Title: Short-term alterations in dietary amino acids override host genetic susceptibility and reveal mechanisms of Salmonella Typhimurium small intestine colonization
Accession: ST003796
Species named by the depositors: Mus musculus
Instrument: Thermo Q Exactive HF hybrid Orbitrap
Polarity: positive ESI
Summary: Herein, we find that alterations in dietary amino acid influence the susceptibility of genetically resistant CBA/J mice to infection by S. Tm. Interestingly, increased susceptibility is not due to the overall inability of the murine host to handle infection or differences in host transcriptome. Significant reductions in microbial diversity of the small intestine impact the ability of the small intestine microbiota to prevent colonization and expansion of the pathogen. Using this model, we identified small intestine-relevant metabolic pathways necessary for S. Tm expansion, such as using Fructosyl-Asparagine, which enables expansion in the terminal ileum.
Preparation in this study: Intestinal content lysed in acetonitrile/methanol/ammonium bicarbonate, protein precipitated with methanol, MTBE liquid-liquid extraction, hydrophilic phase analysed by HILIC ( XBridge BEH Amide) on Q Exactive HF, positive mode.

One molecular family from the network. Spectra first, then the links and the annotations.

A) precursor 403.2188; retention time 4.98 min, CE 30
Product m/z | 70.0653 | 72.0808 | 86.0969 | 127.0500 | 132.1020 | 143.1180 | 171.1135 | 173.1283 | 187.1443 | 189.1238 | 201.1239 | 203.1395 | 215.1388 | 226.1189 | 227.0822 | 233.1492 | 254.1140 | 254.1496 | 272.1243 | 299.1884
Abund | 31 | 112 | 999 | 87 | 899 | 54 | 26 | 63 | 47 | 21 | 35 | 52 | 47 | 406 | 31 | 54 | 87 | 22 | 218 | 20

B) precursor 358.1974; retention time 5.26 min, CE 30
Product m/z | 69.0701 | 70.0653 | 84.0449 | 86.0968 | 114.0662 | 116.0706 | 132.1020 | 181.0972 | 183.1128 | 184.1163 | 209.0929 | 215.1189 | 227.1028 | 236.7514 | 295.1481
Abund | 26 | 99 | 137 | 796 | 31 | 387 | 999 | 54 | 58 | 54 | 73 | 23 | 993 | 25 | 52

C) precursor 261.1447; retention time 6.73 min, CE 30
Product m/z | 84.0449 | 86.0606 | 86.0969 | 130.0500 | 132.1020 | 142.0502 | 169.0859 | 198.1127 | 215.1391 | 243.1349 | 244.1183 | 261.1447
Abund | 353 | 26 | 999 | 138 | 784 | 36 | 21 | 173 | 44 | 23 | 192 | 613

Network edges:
B = C +C5H7NO (97.0527)
A = B +CH3NO (45.0214)

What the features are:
C: gamma-Glutamylleucine, C11H20N2O5, [M+H]+, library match (level 2). SMILES O=C(O)C(N)CCC(O)=NC(CC(C)C)C(=O)O A positional isomer or stereoisomer could give the same spectrum. Class: Organic acids and derivatives > Carboxylic acids and derivatives.
B: Main product ions: 227.1028 C10H15N2O4+, 132.1020 C6H14NO2+, 116.0706 C5H10NO2+, 86.0968 C5H12N+. C16H28N3O6+; most likely C16H27N3O6 as [M+H]+. No structure assigned. Likely class: Carboxylic acids and derivatives.
A: C17H31N4O7+; most likely C17H30N4O7 as [M+H]+. No structure assigned.
